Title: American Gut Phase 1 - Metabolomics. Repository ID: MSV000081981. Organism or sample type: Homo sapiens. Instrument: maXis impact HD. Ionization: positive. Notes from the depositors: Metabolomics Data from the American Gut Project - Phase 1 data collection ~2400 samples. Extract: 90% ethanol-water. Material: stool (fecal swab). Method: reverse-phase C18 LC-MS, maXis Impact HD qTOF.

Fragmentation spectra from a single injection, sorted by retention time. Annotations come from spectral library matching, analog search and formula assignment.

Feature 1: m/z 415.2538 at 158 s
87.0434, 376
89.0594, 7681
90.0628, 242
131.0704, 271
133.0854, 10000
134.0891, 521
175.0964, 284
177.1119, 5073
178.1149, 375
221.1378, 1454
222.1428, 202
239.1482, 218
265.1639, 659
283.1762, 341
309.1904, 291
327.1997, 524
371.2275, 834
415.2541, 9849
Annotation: Nonaethylene glycol, C18H38O10, [M+H]+, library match (level 2). SMILES OCCOCCOCCOCCOCCOCCOCCOCCOCCO.
Fragment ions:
- 415.2541 C18H39O10+ (precursor)
- 371.2275 C16H35O9+ (loss of C2H4O)
- 327.1997 C14H31O8+ (loss of C4H8O2)
- 309.1904 C14H29O7+
- 283.1762 C12H27O7+
- 265.1639 C12H25O6+
- 239.1482 C10H23O6+
- 221.1378 C10H21O5+
- 177.1119 C8H17O4+
- 175.0964 C8H15O4+
- 133.0854 C6H13O3+
- 131.0704 C6H11O3+
- 89.0594 C4H9O2+
- 87.0434 C4H7O2+

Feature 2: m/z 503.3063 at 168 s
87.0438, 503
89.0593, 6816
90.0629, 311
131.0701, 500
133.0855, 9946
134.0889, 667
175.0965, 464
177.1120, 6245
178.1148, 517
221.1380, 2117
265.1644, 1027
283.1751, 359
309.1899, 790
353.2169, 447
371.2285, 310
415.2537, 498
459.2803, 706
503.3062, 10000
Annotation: Level 2: undecaethylene glycol | C22H46O12 | [M+H]+ | OCCOCCOCCOCCOCCOCCOCCOCCOCCOCCOCCO.
Fragment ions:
- 503.3062 C22H47O12+ (precursor)
- 459.2803 C20H43O11+ (loss of C2H4O)
- 283.1751 C12H27O7+
- 265.1644 C12H25O6+
- 221.1380 C10H21O5+
- 177.1120 C8H17O4+
- 175.0965 C8H15O4+
- 133.0855 C6H13O3+
- 131.0701 C6H11O3+
- 89.0593 C4H9O2+
- 87.0438 C4H7O2+

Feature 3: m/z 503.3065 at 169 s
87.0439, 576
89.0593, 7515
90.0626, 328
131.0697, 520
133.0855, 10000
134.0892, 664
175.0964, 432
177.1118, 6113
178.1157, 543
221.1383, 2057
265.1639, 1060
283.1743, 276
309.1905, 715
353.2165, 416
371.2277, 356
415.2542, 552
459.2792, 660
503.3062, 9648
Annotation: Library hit: undecaethylene glycol; C22H46O12; [M+H]+; OCCOCCOCCOCCOCCOCCOCCOCCOCCOCCOCCO.
Fragment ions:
- 503.3062 C22H47O12+ (precursor)
- 283.1743 C12H27O7+
- 265.1639 C12H25O6+
- 221.1383 C10H21O5+
- 177.1118 C8H17O4+
- 175.0964 C8H15O4+
- 133.0855 C6H13O3+
- 131.0697 C6H11O3+
- 89.0593 C4H9O2+
- 87.0439 C4H7O2+

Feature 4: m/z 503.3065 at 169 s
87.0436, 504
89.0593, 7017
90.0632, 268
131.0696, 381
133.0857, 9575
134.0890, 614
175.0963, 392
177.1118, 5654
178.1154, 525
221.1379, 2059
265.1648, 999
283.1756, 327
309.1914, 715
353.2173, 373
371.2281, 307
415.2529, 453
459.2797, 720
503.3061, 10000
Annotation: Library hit: undecaethylene glycol; C22H46O12; [M+H]+; OCCOCCOCCOCCOCCOCCOCCOCCOCCOCCOCCO.
Fragment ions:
- 503.3061 C22H47O12+ (precursor)
- 283.1756 C12H27O7+
- 265.1648 C12H25O6+
- 221.1379 C10H21O5+
- 177.1118 C8H17O4+
- 175.0963 C8H15O4+
- 133.0857 C6H13O3+
- 131.0696 C6H11O3+
- 89.0593 C4H9O2+
- 87.0436 C4H7O2+

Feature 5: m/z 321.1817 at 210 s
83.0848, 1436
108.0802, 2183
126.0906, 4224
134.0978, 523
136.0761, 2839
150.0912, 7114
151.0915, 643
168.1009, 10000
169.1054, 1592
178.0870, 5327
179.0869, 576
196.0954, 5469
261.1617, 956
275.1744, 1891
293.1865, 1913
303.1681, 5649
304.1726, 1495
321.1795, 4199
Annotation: C17H25N2O4+; most likely C17H24N2O4 as [M+H]+. No structure assigned. Confidence 0.91.
Fragment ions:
- 321.1795 C17H25N2O4+ (precursor)
- 293.1865 C16H25N2O3+ (loss of CO)
- 275.1744 C16H23N2O2+ (loss of CH2O2)
- 196.0954 C10H14NO3+
- 178.0870 C10H12NO2+
- 168.1009 C9H14NO2+
- 150.0912 C9H12NO+
- 136.0761 C8H10NO+
- 126.0906 C7H12NO+
- 108.0802 C7H10N+
- 83.0848 C6H11+

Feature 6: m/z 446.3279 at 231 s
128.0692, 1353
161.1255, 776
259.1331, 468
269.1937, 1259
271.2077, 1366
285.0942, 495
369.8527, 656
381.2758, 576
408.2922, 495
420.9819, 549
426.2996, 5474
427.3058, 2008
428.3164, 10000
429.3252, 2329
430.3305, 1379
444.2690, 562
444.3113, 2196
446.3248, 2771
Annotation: The ion is C27H44NO4+. Confidence 1.00.
Fragment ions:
- 446.3248 C27H44NO4+ (precursor)
- 429.3252 C27H43NO3+•
- 428.3164 C27H42NO3+ (loss of H2O)
- 259.1331 C16H19O3+

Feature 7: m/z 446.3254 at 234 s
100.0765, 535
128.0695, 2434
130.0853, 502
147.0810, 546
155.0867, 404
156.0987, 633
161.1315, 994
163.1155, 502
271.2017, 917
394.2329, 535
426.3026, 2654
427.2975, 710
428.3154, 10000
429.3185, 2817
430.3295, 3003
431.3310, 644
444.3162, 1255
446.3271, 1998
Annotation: The ion is C27H44NO4+. Confidence 1.00.
Fragment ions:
- 446.3271 C27H44NO4+ (precursor)
- 428.3154 C27H42NO3+ (loss of H2O)
- 161.1315 C12H17+
- 147.0810 C10H11O+
- 130.0853 C6H12NO2+
- 128.0695 C6H10NO2+
- 100.0765 C5H10NO+

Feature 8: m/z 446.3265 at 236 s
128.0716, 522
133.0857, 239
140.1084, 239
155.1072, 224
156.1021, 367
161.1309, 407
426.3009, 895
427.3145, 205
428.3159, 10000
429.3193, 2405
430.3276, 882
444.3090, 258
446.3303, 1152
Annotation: The ion is C27H44NO4+. Confidence 1.00.
Fragment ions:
- 446.3303 C27H44NO4+ (precursor)
- 428.3159 C27H42NO3+ (loss of H2O)

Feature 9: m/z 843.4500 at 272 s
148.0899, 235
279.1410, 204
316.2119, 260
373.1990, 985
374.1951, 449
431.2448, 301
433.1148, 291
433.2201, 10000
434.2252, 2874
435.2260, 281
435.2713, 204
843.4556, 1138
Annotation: The ion is C44H68NaO14+. Confidence 0.98.

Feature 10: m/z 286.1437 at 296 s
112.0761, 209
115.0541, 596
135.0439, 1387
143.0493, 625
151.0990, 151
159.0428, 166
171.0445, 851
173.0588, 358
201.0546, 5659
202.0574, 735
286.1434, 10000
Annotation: Neutral formula C17H19NO3 ([M+H]+); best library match Piperine, SMILES O=C(C=CC=Cc1ccc2c(c1)OCO2)N1CCCCC1.
Fragment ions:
- 286.1434 C17H20NO3+ (precursor)
- 201.0546 C12H9O3+ (loss of C5H11N)
- 173.0588 C11H9O2+
- 171.0445 C11H7O2+
- 143.0493 C10H7O+
- 135.0439 C8H7O2+
- 115.0541 C9H7+
- 112.0761 C6H10NO+

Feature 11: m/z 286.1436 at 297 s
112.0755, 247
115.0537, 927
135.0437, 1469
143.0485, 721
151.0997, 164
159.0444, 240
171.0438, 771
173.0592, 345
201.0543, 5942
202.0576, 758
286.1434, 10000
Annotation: [M+H]+ of Piperine (C17H19NO3); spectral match. O1COc2cc(C=CC=CC(=O)N3CCCCC3)ccc21.
Fragment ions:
- 286.1434 C17H20NO3+ (precursor)
- 201.0543 C12H9O3+ (loss of C5H11N)
- 173.0592 C11H9O2+
- 171.0438 C11H7O2+
- 159.0444 C10H7O2+
- 143.0485 C10H7O+
- 135.0437 C8H7O2+
- 115.0537 C9H7+
- 112.0755 C6H10NO+

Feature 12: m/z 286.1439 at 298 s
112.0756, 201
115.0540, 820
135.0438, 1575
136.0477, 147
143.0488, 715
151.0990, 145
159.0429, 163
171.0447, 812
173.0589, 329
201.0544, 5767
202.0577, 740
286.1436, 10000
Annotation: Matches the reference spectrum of Piperine. Formula C17H19NO3, ion [M+H]+, structure O=C(C=CC=Cc1ccc2c(c1)OCO2)N1CCCCC1.
Fragment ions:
- 286.1436 C17H20NO3+ (precursor)
- 201.0544 C12H9O3+ (loss of C5H11N)
- 173.0589 C11H9O2+
- 171.0447 C11H7O2+
- 159.0429 C10H7O2+
- 143.0488 C10H7O+
- 135.0438 C8H7O2+
- 115.0540 C9H7+
- 112.0756 C6H10NO+

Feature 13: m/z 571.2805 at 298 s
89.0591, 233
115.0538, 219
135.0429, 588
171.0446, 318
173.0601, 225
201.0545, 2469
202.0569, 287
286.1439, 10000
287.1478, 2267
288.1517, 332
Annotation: The ion is C34H39N2O6+. Confidence 1.00.
Fragment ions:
- 286.1439 C17H20NO3+
- 201.0545 C12H9O3+

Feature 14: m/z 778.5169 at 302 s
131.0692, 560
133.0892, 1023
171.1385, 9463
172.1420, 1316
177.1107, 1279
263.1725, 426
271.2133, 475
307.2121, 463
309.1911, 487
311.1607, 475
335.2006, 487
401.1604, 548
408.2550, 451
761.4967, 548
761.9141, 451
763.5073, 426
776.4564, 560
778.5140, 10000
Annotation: The ion is C36H76NO16+. This ion alone may not settle the call. Confidence 0.92.
Fragment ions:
- 778.5140 C36H76NO16+ (precursor)
- 408.2550 C26H34NO3+
- 401.1604 C22H25O7+
- 335.2006 C23H27O2+
- 309.1911 C14H29O7+
- 307.2121 C15H31O6+
- 171.1385 C10H19O2+
- 131.0692 C6H11O3+

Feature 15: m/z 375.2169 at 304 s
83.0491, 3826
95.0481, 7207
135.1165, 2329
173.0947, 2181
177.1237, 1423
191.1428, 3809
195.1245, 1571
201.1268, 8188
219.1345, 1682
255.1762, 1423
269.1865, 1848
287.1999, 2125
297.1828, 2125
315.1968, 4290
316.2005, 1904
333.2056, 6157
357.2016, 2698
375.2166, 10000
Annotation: The ion is C22H31O5+. Confidence 1.00.
Fragment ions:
- 375.2166 C22H31O5+ (precursor)
- 333.2056 C20H29O4+ (loss of C2H2O)
- 315.1968 C20H27O3+ (loss of C2H4O2)
- 287.1999 C19H27O2+ (loss of C3H4O3)
- 201.1268 C14H17O+
- 191.1428 C13H19O+
- 135.1165 C10H15+
- 95.0481 C6H7O+
- 83.0491 C5H7O+

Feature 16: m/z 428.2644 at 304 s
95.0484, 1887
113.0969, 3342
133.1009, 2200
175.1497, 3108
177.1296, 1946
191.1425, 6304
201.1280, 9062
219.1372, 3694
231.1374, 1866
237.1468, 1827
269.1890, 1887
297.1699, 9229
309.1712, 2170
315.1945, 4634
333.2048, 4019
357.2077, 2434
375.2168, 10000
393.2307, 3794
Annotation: Level 3: C22H34O7 | [M+NH4]+ | Forskolin or isomer | C=CC1(C)CC(=O)C2(O)C(C)(O1)C(OC(C)=O)C(O)C1C(C)(C)CCC(O)C12C.
Fragment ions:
- 375.2168 C22H31O5+ (loss of 2 H2O + NH3)
- 333.2048 C20H29O4+ (loss of C2H9NO3)
- 315.1945 C20H27O3+
- 297.1699 C16H25O5+
- 269.1890 C19H25O+
- 231.1374 C15H19O2+
- 219.1372 C14H19O2+
- 201.1280 C14H17O+
- 191.1425 C13H19O+
- 133.1009 C10H13+
- 113.0969 C7H13O+
- 95.0484 C6H7O+

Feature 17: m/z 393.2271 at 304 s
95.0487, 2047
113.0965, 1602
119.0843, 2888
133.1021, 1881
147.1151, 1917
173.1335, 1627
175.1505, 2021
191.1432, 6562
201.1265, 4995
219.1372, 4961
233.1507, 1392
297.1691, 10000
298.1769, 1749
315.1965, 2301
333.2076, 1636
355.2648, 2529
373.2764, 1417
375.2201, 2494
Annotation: The ion is C22H33O6+. Likely class: Prenol lipids. Confidence 1.00.
Fragment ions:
- 333.2076 C20H29O4+ (loss of C2H4O2)
- 315.1965 C20H27O3+ (loss of C2H6O3)
- 298.1769 C16H26O5+•
- 297.1691 C16H25O5+ (loss of C6H8O)
- 219.1372 C14H19O2+
- 201.1265 C14H17O+
- 191.1432 C13H19O+
- 133.1021 C10H13+
- 113.0965 C7H13O+
- 95.0487 C6H7O+

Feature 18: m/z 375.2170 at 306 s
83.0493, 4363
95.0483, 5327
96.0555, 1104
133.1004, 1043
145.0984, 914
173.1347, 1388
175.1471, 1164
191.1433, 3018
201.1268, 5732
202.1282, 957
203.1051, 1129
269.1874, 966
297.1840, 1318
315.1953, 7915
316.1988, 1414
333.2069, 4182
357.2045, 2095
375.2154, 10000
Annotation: The ion is C22H31O5+. Confidence 1.00.
Fragment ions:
- 375.2154 C22H31O5+ (precursor)
- 357.2045 C22H29O4+ (loss of H2O)
- 333.2069 C20H29O4+ (loss of C2H2O)
- 315.1953 C20H27O3+ (loss of C2H4O2)
- 297.1840 C20H25O2+ (loss of C2H6O3)
- 201.1268 C14H17O+
- 191.1433 C13H19O+
- 175.1471 C13H19+
- 133.1004 C10H13+
- 95.0483 C6H7O+
- 83.0493 C5H7O+

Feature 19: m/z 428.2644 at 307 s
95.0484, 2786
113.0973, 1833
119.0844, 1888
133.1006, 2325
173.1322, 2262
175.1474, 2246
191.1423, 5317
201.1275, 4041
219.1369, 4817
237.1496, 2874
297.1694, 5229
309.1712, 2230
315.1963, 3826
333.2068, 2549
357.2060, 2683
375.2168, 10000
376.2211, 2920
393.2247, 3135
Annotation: Level 3: C22H34O7 | [M+NH4]+ | Forskolin or isomer | O=C(C)OC1C(O)C2C(C)(C)CCC(O)C2(C)C2(O)C(=O)CC(C)(C=C)OC12C.
Fragment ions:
- 375.2168 C22H31O5+ (loss of 2 H2O + NH3)
- 333.2068 C20H29O4+ (loss of C2H9NO3)
- 315.1963 C20H27O3+
- 297.1694 C16H25O5+
- 237.1496 C14H21O3+
- 219.1369 C14H19O2+
- 201.1275 C14H17O+
- 191.1423 C13H19O+
- 175.1474 C13H19+
- 173.1322 C13H17+
- 133.1006 C10H13+
- 119.0844 C9H11+
- 95.0484 C6H7O+

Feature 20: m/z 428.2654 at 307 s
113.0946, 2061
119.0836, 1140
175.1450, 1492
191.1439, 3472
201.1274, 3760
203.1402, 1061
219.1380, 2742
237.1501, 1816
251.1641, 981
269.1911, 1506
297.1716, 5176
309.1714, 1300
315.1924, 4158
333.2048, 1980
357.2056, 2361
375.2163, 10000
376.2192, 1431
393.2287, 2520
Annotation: The ion is C22H38NO7+. Confidence 1.00.
Fragment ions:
- 393.2287 C22H33O6+ (loss of H2O + NH3)
- 375.2163 C22H31O5+ (loss of 2 H2O + NH3)
- 357.2056 C22H29O4+ (loss of H9NO3)
- 333.2048 C20H29O4+ (loss of C2H9NO3)
- 309.1714 C20H23NO2+•
- 297.1716 C19H23NO2+•
- 269.1911 C19H25O+
- 251.1641 C15H23O3+
- 219.1380 C14H19O2+
- 201.1274 C14H17O+
- 191.1439 C13H19O+

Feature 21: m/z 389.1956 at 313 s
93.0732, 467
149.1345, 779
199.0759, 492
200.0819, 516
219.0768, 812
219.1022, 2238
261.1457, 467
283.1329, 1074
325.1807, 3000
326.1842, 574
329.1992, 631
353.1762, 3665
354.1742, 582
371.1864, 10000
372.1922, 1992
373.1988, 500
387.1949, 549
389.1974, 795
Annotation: C22H29O6+; most likely C22H28O6 as [M+H]+. No structure assigned. Confidence 0.93.
Fragment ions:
- 371.1864 C22H27O5+ (loss of H2O)
- 353.1762 C22H25O4+ (loss of 2 H2O)
- 325.1807 C21H25O3+ (loss of CH2O2 + H2O)
- 283.1329 C18H19O3+
- 219.1022 C13H15O3+
- 199.0759 C13H11O2+
Structure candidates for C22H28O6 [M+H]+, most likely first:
- C=C(C)C1CCC(C)=CC1c1c(O)cc(CCCCC(=O)O)c(C(=O)O)c1O, p=7%
- CCCCCc1cc2c(c(O)c1C(=O)O)C1C=C(C(=O)O)CCC1C(C)(C)O2 (in silico), p=4%
- C=C(C)C1CCC(C(=O)O)=CC1c1c(O)cc(CCCCC)c(C(=O)O)c1O (in silico), p=3%
- something else, p=86%

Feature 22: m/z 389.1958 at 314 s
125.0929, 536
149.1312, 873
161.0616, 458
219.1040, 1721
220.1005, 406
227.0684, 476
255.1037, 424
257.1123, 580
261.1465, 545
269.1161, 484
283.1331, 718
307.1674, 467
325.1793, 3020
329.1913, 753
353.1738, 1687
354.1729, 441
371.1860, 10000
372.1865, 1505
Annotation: C20H26FN4O3+ fits the precursor and fragments; [M+H]+ of C20H25FN4O3. Structure not assigned.
Fragment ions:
- 371.1860 C20H24FN4O2+ (loss of H2O)
- 353.1738 C20H23N3O3+•
- 283.1331 C18H19O3+
- 269.1161 C17H17O3+
- 255.1037 C14H12FN4+
- 219.1040 C11H12FN4+
- 161.0616 C7H10FO3+

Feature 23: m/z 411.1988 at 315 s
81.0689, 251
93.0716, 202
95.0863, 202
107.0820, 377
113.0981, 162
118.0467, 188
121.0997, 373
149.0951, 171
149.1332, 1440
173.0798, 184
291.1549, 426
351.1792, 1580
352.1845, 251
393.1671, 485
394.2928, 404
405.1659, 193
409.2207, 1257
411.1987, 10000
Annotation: The ion is C19H32NaO8+. Confidence 0.92.
Fragment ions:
- 411.1987 C19H32NaO8+ (precursor)
- 291.1549 C15H24NaO4+
- 173.0798 C8H13O4+
- 149.1332 C11H17+
- 149.0951 C10H13O+
- 95.0863 C7H11+
- 81.0689 C6H9+

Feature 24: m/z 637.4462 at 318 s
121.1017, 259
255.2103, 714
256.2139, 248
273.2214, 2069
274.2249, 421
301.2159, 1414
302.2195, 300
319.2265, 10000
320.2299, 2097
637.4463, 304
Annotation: The ion is C40H61O6+. Confidence 1.00.
Fragment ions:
- 637.4463 C40H61O6+ (precursor)
- 319.2265 C20H31O3+
- 301.2159 C20H29O2+
- 273.2214 C19H29O+
- 255.2103 C19H27+

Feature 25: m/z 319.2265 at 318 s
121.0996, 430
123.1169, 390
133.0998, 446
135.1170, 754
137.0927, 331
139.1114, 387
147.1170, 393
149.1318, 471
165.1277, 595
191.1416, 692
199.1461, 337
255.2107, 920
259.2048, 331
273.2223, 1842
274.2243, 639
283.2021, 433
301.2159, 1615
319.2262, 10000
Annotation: The ion is C20H31O3+. Confidence 1.00.
Fragment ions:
- 319.2262 C20H31O3+ (precursor)
- 301.2159 C20H29O2+ (loss of H2O)
- 273.2223 C19H29O+ (loss of CH2O2)
- 259.2048 C18H27O+ (loss of C2H4O2)
- 255.2107 C19H27+ (loss of CH2O2 + H2O)
- 165.1277 C11H17O+
- 149.1318 C11H17+
- 147.1170 C11H15+
- 139.1114 C9H15O+
- 135.1170 C10H15+
- 123.1169 C9H15+

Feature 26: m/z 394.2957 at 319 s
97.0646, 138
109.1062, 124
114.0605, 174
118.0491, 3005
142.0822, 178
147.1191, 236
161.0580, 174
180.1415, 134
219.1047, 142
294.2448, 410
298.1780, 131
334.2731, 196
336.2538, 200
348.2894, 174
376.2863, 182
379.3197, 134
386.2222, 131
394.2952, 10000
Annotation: The ion is C23H40NO4+. Confidence 0.93.
Fragment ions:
- 394.2952 C23H40NO4+ (precursor)
- 376.2863 C23H38NO3+ (loss of H2O)
- 348.2894 C22H38NO2+ (loss of CH2O2)
- 336.2538 C20H34NO3+ (loss of C3H6O)
- 334.2731 C21H36NO2+ (loss of C2H4O2)
- 118.0491 C4H8NO3+
- 97.0646 C6H9O+

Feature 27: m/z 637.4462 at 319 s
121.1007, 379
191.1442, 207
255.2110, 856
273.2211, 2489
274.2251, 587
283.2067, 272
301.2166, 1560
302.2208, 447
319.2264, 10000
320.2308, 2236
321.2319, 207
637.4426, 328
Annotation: The ion is C40H61O6+. Confidence 1.00.
Fragment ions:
- 637.4426 C40H61O6+ (precursor)
- 319.2264 C20H31O3+
- 301.2166 C20H29O2+
- 273.2211 C19H29O+
- 255.2110 C19H27+

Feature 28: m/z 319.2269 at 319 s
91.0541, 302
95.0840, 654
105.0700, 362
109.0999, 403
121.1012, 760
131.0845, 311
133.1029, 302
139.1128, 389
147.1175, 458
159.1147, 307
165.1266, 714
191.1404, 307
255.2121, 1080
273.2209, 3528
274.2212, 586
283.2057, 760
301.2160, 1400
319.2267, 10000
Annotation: The ion is C20H31O3+. Confidence 1.00.
Fragment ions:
- 319.2267 C20H31O3+ (precursor)
- 301.2160 C20H29O2+ (loss of H2O)
- 283.2057 C20H27O+ (loss of 2 H2O)
- 273.2209 C19H29O+ (loss of CH2O2)
- 255.2121 C19H27+ (loss of CH2O2 + H2O)
- 165.1266 C11H17O+
- 147.1175 C11H15+
- 131.0845 C10H11+
- 121.1012 C9H13+
- 105.0700 C8H9+
- 91.0541 C7H7+

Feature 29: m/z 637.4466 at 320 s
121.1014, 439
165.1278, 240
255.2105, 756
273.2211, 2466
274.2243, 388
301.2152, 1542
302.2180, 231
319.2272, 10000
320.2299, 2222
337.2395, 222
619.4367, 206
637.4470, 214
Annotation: The ion is C40H61O6+. Confidence 1.00.
Fragment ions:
- 637.4470 C40H61O6+ (precursor)
- 319.2272 C20H31O3+
- 301.2152 C20H29O2+
- 273.2211 C19H29O+
- 255.2105 C19H27+
- 121.1014 C9H13+
